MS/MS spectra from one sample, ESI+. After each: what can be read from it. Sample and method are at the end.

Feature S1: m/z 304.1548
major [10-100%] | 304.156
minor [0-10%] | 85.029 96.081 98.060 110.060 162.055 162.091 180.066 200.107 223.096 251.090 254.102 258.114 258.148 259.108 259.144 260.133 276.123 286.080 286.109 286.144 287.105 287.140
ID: Ion formula C17H22NO4+; adduct and structure open. Confidence 0.91. tR 2.1 min.
Assigned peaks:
- 85.029 C4H5O2+
- 96.081 C6H10N+
- 98.060 C5H8NO+
- 110.060 C6H8NO+ (loss of C11H14O3)
- 162.055 C9H8NO2+ (loss of C8H14O2)
- 162.091 C10H12NO+ (loss of C7H10O3)
- 180.066 C9H10NO3+ (loss of C8H12O)
- 200.107 C13H14NO+ (loss of C4H8O3)
- 223.096 C12H15O4+ (loss of C5H7N)
- 258.148 C16H20NO2+ (loss of CH2O2)
- 276.123 C15H18NO4+ (loss of C2H4)
- 286.144 C17H20NO3+ (loss of H2O)
- 304.156 C17H22NO4+ precursor
Chance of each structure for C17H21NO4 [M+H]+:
- 0.29 Hydromorphinol, CN1CCC23c4c5ccc(O)c4OC2C(O)CCC3(O)C1C5
- 0.71 not listed

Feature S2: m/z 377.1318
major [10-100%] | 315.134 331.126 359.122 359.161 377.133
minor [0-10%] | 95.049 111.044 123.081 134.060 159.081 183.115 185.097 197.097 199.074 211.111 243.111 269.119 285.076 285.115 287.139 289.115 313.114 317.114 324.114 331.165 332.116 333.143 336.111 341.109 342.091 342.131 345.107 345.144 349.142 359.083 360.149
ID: Ion formula C16H22N2NaO7+; adduct and structure open. This ion alone may not settle the call. Confidence 0.94. tR 2.3 min.
Assigned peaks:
- 95.049 C6H7O+
- 111.044 C6H7O2+
- 123.081 C8H11O+
- 134.060 C8H8NO+
- 159.081 C11H11O+
- 185.097 C13H13O+ (loss of C3H9N2NaO6)
- 197.097 C14H13O+ (loss of C2H9N2NaO6)
- 211.111 C15H15O+ (loss of CH7N2NaO6)
- 243.111 C12H16N2NaO2+ (loss of C4H6O5)
- 285.076 C16H13O5+ (loss of H9N2NaO2)
- 289.115 C13H18N2NaO4+ (loss of C3H4O3)
- 317.114 C16H17N2O5+ (loss of H5NaO2)
- 331.126 C15H20N2NaO5+ (loss of CH2O2)
- 333.143 C15H22N2NaO5+ (loss of CO2)
- 345.107 C15H18N2NaO6+ (loss of CH4O)
- 359.122 C16H20N2NaO6+ (loss of H2O)
- 377.133 C16H22N2NaO7+ precursor

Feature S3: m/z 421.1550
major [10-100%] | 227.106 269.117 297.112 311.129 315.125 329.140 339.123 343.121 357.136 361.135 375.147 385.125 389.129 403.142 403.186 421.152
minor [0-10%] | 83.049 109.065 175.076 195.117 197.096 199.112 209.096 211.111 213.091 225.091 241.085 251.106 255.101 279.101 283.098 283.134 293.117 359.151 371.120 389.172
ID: Formula C17H18F2N8O3 ([M+H]+), rings plus double bonds: 12. No structure assigned. tR 3.1 min.
Assigned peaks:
- 83.049 C5H7O+
- 109.065 C7H9O+
- 293.117 C9H15F2N6O3+ (loss of C8H4N2)
- 297.112 C11H14FN6O3+ (loss of C6H5FN2)
- 339.123 C16H14FN7O+•
- 375.147 C16H17F2N8O+ (loss of CH2O2)
- 389.129 C16H15F2N8O2+ (loss of CH4O)
- 403.142 C17H17F2N8O2+ (loss of H2O)
- 421.152 C17H19F2N8O3+ precursor

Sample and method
Source given for the study: environmental samples
MS platform: Q Exactive
Material: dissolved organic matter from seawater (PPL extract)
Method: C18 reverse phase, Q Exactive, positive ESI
Extract: solid phase extraction (PPL), methanol
Title: Lab ETNP 2017 and 2018
Tags: DOM, marine metabolomes
